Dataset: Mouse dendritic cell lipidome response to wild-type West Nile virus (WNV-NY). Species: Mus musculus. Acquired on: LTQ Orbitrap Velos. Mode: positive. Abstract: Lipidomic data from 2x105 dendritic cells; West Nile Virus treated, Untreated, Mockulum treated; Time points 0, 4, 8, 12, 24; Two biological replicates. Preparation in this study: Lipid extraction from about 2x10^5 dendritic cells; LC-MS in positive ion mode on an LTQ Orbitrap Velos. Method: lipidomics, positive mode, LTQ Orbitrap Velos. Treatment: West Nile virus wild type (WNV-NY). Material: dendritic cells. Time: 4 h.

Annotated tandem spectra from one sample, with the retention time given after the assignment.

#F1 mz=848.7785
moz 549.4935; relInt 1.000; assignment C35H65O4+
moz 577.5246; relInt 0.969; assignment C37H69O4+
moz 575.5095; relInt 0.968; assignment C37H67O4+
moz 95.0865; relInt 0.286; assignment C7H11+
moz 121.1025; relInt 0.231; assignment C9H13+
moz 109.1024; relInt 0.222; assignment C8H13+
moz 551.5089; relInt 0.215; assignment C35H67O4+
moz 603.5403; relInt 0.204; assignment C39H71O4+
moz 265.2553; relInt 0.200; assignment C18H33O+
moz 135.1182; relInt 0.193; assignment C10H15+
moz 313.2771; relInt 0.182; assignment C19H37O3+
moz 97.1022; relInt 0.178; assignment C7H13+
moz 123.1181; relInt 0.161; assignment C9H15+
moz 563.5090; relInt 0.148; assignment C36H67O4+
moz 239.2397; relInt 0.138; assignment C16H31O+
moz 339.2928; relInt 0.131; assignment C21H39O3+
moz 219.2130; relInt 0.122; assignment C16H27+
moz 137.1338; relInt 0.115; assignment C10H17+
moz 149.1339; relInt 0.107; assignment C11H17+
moz 237.2241; relInt 0.106; assignment C16H29O+
moz 111.0817; relInt 0.083; assignment C7H11O+
moz 111.1180; relInt 0.078; assignment C8H15+
moz 589.5256; relInt 0.069; assignment C38H69O4+
moz 247.2440; relInt 0.060; assignment C18H31+
moz 561.4961; relInt 0.052; assignment C36H65O4+
moz 547.4779; relInt 0.052; assignment C35H63O4+
moz 311.2616; relInt 0.050; assignment C19H35O3+
moz 163.1497; relInt 0.046; assignment C12H19+
-> Lipid: TG 50:2 (C53H98O6, [M+NH4]+). Eluted at 74.1 min.

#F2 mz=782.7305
moz 509.4968; relInt 1.000; assignment C33H65O3+
moz 523.5055; relInt 0.946
moz 537.5176; relInt 0.806
moz 551.5583; relInt 0.197
moz 495.4834; relInt 0.183; assignment C32H63O3+
moz 565.5581; relInt 0.054
moz 764.7527; relInt 0.041
moz 481.4985; relInt 0.035
-> Composition C48H96NO6+; not identified further. Class: Glycerolipids. Estimated probability 0.99. Eluted at 73.5 min.

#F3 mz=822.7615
moz 549.4932; relInt 1.000; assignment C35H65O4+
moz 551.5081; relInt 0.608; assignment C35H67O4+
moz 523.4772; relInt 0.478; assignment C33H63O4+
moz 577.5244; relInt 0.371; assignment C37H69O4+
moz 563.5081; relInt 0.360; assignment C36H67O4+
moz 95.0865; relInt 0.233; assignment C7H11+
moz 109.1023; relInt 0.198; assignment C8H13+
moz 535.4774; relInt 0.165; assignment C34H63O4+
moz 537.4924; relInt 0.158; assignment C34H65O4+
moz 313.2762; relInt 0.151; assignment C19H37O3+
moz 239.2392; relInt 0.138; assignment C16H31O+
moz 123.1180; relInt 0.135; assignment C9H15+
moz 97.1021; relInt 0.123; assignment C7H13+
moz 121.1023; relInt 0.122; assignment C9H13+
moz 135.1182; relInt 0.091; assignment C10H15+
moz 137.1338; relInt 0.087; assignment C10H17+
moz 237.2237; relInt 0.066; assignment C16H29O+
moz 265.2554; relInt 0.065; assignment C18H33O+
moz 219.2126; relInt 0.055; assignment C16H27+
moz 299.2611; relInt 0.053; assignment C18H35O3+
moz 211.2074; relInt 0.050; assignment C14H27O+
moz 111.1180; relInt 0.050; assignment C8H15+
moz 565.5219; relInt 0.050; assignment C36H69O4+
moz 521.4625; relInt 0.048; assignment C33H61O4+
moz 151.1499; relInt 0.045; assignment C11H19+
moz 149.1337; relInt 0.045; assignment C11H17+
moz 111.0815; relInt 0.043; assignment C7H11O+
moz 327.2928; relInt 0.039
-> Lipid: TG 48:1 (C51H96O6, [M+NH4]+). Eluted at 73.9 min.

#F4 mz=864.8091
moz 565.5248; relInt 1.000; assignment C36H69O4+
moz 591.5620; relInt 0.910
moz 593.5583; relInt 0.766; assignment C38H73O4+
moz 577.5265; relInt 0.631; assignment C37H69O4+
moz 563.5066; relInt 0.401; assignment C36H67O4+
moz 605.5472; relInt 0.392
moz 579.6063; relInt 0.355
moz 847.7998; relInt 0.190
moz 607.5640; relInt 0.114
moz 551.5618; relInt 0.112
moz 537.5142; relInt 0.104
moz 619.7345; relInt 0.085
moz 549.5591; relInt 0.083
moz 535.4890; relInt 0.080
moz 621.6193; relInt 0.071
moz 846.5747; relInt 0.057
moz 564.3972; relInt 0.048
moz 566.5132; relInt 0.041
moz 507.4960; relInt 0.037
moz 633.6403; relInt 0.027
moz 578.1885; relInt 0.025
moz 580.6644; relInt 0.022
-> Composition C54H106NO6+; not identified further. Estimated probability 0.99. Eluted at 75.0 min.

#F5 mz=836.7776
moz 563.5080; relInt 1.000; assignment C36H67O4+
moz 537.4924; relInt 0.618; assignment C34H65O4+
moz 577.5240; relInt 0.557; assignment C37H69O4+
moz 565.5239; relInt 0.496; assignment C36H69O4+
moz 549.4929; relInt 0.408; assignment C35H65O4+
moz 551.5076; relInt 0.260; assignment C35H67O4+
moz 95.0865; relInt 0.228; assignment C7H11+
moz 109.1022; relInt 0.162; assignment C8H13+
moz 123.1179; relInt 0.143; assignment C9H15+
moz 313.2768; relInt 0.142; assignment C19H37O3+
moz 97.1021; relInt 0.132; assignment C7H13+
moz 239.2391; relInt 0.127; assignment C16H31O+
moz 591.5380; relInt 0.125; assignment C38H71O4+
moz 535.4775; relInt 0.108; assignment C34H63O4+
moz 121.1023; relInt 0.100; assignment C9H13+
moz 265.2553; relInt 0.092; assignment C18H33O+
moz 135.1180; relInt 0.088; assignment C10H15+
moz 137.1336; relInt 0.072; assignment C10H17+
moz 111.1180; relInt 0.067; assignment C8H15+
moz 327.2915; relInt 0.053; assignment C20H39O3+
moz 237.2232; relInt 0.052; assignment C16H29O+
moz 225.2236; relInt 0.044; assignment C15H29O+
moz 151.1490; relInt 0.044; assignment C11H19+
moz 149.1337; relInt 0.043; assignment C11H17+
moz 299.2633; relInt 0.038
moz 219.2126; relInt 0.038
moz 251.2385; relInt 0.036
moz 125.1331; relInt 0.032
-> [M+NH4]+ of TG 49:1, C52H98O6 (rule-based lipid annotation). Eluted at 74.3 min.

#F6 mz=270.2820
moz 158.1547; relInt 1.000; assignment C9H20NO+
moz 252.1467; relInt 0.258
moz 210.1681; relInt 0.094
moz 253.1254; relInt 0.041
moz 238.3029; relInt 0.040
moz 228.2786; relInt 0.039
moz 140.1282; relInt 0.032
moz 212.1757; relInt 0.032
moz 178.1299; relInt 0.027
moz 240.2387; relInt 0.026
moz 213.2144; relInt 0.025
moz 234.2133; relInt 0.024
-> Composition C17H36NO+; not identified further. Estimated probability 0.91. Eluted at 86.7 min.

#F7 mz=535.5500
moz 219.2127; relInt 1.000; assignment C16H27+
moz 237.2236; relInt 0.971; assignment C16H29O+
moz 135.1182; relInt 0.367; assignment C10H15+
moz 149.1338; relInt 0.349; assignment C11H17+
moz 139.1131; relInt 0.337; assignment C9H15O+
moz 153.1285; relInt 0.314; assignment C10H17O+
moz 95.0865; relInt 0.282; assignment C7H11+
moz 97.1022; relInt 0.279; assignment C7H13+
moz 109.1023; relInt 0.269; assignment C8H13+
moz 123.1180; relInt 0.255; assignment C9H15+
moz 121.1023; relInt 0.252; assignment C9H13+
moz 167.1446; relInt 0.232; assignment C11H19O+
moz 163.1497; relInt 0.229; assignment C12H19+
moz 125.0972; relInt 0.224; assignment C8H13O+
moz 209.1920; relInt 0.220; assignment C14H25O+
moz 111.1180; relInt 0.212; assignment C8H15+
moz 255.2348; relInt 0.199; assignment C16H31O2+
moz 137.1335; relInt 0.173; assignment C10H17+
moz 181.1604; relInt 0.162; assignment C12H21O+
moz 143.1083; relInt 0.160; assignment C8H15O2+
moz 111.0816; relInt 0.157; assignment C7H11O+
moz 191.1816; relInt 0.147; assignment C14H23+
moz 157.1238; relInt 0.143; assignment C9H17O2+
moz 115.0766; relInt 0.143; assignment C6H11O2+
moz 171.1394; relInt 0.132; assignment C10H19O2+
moz 129.0918; relInt 0.124; assignment C7H13O2+
moz 205.1969; relInt 0.120; assignment C15H25+
moz 199.1711; relInt 0.114; assignment C12H23O2+
-> Tentative composition C36H71O2+. Estimated probability 0.63. Eluted at 73.9 min.
